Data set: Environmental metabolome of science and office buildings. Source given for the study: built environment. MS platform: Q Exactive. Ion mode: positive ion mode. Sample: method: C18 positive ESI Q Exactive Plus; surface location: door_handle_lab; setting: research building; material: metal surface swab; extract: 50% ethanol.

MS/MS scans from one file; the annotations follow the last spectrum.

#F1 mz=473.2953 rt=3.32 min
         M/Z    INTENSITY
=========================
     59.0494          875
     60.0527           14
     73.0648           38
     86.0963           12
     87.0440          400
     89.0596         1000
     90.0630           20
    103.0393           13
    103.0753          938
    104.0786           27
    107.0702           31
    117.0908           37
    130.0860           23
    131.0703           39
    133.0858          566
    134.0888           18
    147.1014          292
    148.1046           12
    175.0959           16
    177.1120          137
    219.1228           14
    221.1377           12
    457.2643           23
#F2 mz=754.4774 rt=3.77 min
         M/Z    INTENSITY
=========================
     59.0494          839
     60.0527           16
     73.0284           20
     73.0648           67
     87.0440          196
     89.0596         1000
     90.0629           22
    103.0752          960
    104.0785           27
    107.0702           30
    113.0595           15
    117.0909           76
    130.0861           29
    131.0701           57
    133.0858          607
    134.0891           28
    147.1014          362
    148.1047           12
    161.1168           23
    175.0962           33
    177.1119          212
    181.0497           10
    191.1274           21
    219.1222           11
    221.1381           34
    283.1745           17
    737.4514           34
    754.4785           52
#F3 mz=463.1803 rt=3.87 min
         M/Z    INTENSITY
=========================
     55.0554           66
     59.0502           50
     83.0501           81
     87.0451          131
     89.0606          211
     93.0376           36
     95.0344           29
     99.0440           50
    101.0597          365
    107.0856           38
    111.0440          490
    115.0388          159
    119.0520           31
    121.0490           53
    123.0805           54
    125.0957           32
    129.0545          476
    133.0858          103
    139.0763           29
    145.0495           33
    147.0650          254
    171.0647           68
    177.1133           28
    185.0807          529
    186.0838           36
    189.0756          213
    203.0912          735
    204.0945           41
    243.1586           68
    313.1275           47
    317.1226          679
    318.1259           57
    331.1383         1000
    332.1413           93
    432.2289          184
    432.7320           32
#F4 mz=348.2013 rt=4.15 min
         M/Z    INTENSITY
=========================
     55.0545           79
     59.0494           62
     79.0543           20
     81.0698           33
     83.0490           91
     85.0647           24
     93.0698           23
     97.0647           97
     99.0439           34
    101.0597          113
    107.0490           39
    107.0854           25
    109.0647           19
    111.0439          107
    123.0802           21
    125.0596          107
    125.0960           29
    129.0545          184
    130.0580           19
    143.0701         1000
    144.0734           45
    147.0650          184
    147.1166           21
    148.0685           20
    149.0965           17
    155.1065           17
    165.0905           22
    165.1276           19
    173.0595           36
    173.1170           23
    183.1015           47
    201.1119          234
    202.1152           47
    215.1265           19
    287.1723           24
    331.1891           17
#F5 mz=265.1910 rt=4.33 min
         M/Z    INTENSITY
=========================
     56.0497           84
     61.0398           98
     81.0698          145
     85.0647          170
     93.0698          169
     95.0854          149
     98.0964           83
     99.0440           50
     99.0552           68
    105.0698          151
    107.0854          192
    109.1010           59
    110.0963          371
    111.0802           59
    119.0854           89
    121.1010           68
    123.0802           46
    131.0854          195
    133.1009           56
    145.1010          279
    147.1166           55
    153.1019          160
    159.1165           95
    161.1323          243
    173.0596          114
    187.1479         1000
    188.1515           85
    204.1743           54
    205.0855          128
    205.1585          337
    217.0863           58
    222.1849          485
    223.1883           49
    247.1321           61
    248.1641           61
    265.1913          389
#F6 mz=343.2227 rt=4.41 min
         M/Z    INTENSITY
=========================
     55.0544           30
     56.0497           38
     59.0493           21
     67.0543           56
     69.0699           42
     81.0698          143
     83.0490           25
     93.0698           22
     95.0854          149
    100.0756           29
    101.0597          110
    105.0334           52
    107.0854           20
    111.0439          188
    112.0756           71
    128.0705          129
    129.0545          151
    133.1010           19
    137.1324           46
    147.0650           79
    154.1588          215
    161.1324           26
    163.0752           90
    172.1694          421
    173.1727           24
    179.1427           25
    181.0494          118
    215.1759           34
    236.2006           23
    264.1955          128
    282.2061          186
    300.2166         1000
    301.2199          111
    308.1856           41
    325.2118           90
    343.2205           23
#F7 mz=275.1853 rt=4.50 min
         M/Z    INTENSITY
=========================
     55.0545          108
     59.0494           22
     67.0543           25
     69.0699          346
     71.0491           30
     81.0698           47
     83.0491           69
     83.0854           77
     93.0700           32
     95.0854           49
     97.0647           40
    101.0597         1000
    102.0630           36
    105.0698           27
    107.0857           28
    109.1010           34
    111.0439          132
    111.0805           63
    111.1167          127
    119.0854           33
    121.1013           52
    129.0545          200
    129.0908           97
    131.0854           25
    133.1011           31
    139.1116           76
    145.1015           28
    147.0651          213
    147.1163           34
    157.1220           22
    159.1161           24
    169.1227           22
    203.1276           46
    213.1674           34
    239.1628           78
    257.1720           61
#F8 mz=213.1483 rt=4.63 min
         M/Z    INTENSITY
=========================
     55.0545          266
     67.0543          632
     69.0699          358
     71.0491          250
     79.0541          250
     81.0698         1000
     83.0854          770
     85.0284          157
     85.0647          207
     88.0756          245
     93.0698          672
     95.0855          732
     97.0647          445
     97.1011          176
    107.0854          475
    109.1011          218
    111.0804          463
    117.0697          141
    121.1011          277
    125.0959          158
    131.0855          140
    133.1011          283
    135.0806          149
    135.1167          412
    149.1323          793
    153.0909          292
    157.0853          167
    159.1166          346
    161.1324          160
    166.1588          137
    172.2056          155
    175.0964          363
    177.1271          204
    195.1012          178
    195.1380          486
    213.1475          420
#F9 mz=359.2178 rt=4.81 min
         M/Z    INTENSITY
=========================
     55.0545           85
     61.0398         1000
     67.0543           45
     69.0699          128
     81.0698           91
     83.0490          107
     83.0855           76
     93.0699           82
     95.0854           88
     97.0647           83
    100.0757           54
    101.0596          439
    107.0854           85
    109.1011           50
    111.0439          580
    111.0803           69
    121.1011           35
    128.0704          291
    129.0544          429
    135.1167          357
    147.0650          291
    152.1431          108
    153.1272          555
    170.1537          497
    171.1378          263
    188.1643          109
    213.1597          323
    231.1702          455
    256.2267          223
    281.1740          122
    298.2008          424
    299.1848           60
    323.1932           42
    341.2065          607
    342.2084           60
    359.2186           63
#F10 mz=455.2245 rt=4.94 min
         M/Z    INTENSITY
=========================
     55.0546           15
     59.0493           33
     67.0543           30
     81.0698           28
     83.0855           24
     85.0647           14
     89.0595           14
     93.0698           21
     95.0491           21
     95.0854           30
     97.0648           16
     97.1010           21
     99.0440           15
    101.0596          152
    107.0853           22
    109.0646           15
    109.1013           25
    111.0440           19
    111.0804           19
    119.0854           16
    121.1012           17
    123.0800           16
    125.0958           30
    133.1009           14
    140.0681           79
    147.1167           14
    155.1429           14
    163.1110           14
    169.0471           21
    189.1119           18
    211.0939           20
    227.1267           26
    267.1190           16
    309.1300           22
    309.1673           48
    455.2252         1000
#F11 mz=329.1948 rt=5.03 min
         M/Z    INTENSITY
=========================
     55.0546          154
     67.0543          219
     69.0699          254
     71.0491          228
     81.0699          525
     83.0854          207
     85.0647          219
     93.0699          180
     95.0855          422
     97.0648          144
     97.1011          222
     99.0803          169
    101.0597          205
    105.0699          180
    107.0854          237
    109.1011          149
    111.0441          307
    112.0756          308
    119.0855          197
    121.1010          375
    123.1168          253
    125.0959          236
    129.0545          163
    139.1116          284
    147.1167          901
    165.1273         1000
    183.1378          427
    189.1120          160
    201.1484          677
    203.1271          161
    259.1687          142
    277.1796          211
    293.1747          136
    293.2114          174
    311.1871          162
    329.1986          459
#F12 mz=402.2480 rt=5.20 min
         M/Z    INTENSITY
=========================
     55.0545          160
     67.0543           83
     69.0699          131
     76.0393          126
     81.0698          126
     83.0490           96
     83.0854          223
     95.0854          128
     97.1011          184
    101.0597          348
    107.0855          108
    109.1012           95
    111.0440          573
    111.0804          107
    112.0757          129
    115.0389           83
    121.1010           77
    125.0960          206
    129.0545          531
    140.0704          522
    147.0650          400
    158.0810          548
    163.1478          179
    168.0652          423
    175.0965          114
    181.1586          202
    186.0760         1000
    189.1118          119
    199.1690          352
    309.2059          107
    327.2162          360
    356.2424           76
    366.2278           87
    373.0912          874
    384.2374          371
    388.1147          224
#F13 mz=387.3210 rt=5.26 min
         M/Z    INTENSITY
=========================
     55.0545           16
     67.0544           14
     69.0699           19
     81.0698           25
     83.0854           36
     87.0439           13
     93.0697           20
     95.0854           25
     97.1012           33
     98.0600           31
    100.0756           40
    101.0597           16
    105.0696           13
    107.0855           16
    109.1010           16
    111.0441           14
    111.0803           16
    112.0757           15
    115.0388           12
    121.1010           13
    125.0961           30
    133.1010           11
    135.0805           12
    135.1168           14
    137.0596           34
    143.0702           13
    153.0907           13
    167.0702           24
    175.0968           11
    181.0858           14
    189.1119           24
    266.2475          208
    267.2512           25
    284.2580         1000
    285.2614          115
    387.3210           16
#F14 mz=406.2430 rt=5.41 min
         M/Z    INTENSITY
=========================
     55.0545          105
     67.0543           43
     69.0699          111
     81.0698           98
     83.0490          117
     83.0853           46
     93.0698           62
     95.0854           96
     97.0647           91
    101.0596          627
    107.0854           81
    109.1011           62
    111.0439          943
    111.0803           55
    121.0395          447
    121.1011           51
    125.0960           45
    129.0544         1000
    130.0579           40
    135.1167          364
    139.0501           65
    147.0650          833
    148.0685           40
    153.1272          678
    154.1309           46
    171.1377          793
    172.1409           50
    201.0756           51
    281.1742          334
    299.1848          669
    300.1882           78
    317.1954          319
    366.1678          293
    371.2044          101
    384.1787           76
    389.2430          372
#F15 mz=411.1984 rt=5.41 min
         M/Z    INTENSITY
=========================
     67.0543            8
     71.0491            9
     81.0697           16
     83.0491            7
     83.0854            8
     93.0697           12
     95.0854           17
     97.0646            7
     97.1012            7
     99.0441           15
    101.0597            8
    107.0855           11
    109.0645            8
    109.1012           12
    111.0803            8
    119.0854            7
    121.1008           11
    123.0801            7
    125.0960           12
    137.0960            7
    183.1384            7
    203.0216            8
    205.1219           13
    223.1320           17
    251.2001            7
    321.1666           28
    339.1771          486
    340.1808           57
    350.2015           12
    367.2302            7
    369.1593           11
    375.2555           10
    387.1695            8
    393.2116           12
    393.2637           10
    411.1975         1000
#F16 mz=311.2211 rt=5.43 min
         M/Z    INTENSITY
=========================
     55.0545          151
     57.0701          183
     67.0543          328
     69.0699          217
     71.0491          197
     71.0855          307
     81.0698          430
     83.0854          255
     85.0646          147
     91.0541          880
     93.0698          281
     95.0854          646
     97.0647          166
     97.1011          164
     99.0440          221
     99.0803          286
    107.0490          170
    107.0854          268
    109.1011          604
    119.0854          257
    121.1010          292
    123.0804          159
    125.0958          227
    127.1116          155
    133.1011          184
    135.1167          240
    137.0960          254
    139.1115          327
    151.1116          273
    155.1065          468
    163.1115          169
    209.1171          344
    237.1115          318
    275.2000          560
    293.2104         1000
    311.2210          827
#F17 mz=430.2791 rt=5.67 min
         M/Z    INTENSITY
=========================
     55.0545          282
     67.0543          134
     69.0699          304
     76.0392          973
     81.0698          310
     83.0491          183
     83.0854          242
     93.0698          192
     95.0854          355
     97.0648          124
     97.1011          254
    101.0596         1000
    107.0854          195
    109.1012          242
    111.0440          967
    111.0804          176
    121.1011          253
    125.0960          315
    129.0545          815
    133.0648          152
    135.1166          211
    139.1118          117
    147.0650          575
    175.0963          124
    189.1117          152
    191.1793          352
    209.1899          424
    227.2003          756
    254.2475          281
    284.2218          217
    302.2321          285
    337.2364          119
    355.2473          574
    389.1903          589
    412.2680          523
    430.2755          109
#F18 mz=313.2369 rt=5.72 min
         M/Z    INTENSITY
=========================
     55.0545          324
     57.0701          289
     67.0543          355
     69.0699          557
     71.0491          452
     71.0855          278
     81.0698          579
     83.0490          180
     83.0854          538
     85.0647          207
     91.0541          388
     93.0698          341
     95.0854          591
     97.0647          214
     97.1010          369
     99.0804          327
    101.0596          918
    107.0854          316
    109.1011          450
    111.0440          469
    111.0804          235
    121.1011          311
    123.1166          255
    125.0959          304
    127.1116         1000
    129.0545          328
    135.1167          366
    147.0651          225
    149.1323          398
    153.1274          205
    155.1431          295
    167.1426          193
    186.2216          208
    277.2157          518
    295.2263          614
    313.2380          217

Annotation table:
F1 (473.2953): Composition C21H45O11+; not identified further.
F2 (754.4774): C33H72NO17+; most likely C33H68O17 as [M+NH4]+. No structure assigned. (p = 0.91).
Chance of each structure for C33H68O17 [M+NH4]+: COCCOCCOCCOCCOCCOCCOCCOCCOCCOCCOCCOCCOCCOCCOCCOCCO (0.49); OCCCOCCOCCOCCOCCOCCOCCOCCOCCOCCOCCOCCOCCOCCOCCOCCO (0.06); other (0.45)
F3 (463.1803): Composition C20H31O12+; not identified further. (p = 0.93)
F4 (348.2013): C16H30NO7+; most likely C16H26O7 as [M+NH4]+. No structure assigned. (p = 0.92)
F5 (265.1910): Formula only (level 4): ion C15H25N2O2+; adduct uncertain.
F6 (343.2227): Best ion formula, uncertain: C17H31N2O5+. (p = 0.74)
F7 (275.1853): C14H27O5+; most likely C14H26O5 as [M+H]+. No structure assigned. (p = 0.99)
F8 (213.1483): Composition C12H21O3+; not identified further. (p = 1.00)
F9 (359.2178): Formula only (level 4): C17H30N2O6, [M+H]+.
F10 (455.2245): C21H36NaO9+; most likely C21H36O9 as [M+Na]+. No structure assigned. (p = 0.91)
F11 (329.1948): Composition C17H29O6+; not identified further. (p = 0.93)
F12 (402.2480): C20H36NO7+; most likely C20H35NO7 as [M+H]+. No structure assigned. Class: Carboxylic acids and derivatives. (p = 0.99)
F13 (387.3210): C21H43N2O4+; most likely C21H42N2O4 as [M+H]+. No structure assigned. (p = 0.80).
Chance of each structure for C21H42N2O4 [M+H]+: CCCCCCCCCCCC(O)CC(=O)NCCC[N+](C)(C)CC(=O)[O-] (in silico) (0.07); C[N+](C)(CCCNC(=O)CCCCCCCCCCCCCO)CC(=O)[O-] (in silico) (0.03); other (0.90)
F14 (406.2430): C19H36NO8+; most likely C19H32O8 as [M+NH4]+. No structure assigned.
F15 (411.1984): C19H32NaO8+; most likely C19H32O8 as [M+Na]+. No structure assigned. (p = 0.91)
F16 (311.2211): Level 3: related to FA 18:3;O, with +O (+15.9949 Da). Ion C18H31O4+, neutral C18H30O4. The formula is firmer than the structure.
F17 (430.2791): C22H40NO7+; most likely C22H39NO7 as [M+H]+. No structure assigned.
F18 (313.2369): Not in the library, but it fragments like FA 16:1 offset by +58.0055 = +C2H2O2. Likely C18H32O4, observed as [M+H]+. Treat the relationship as a lead only.
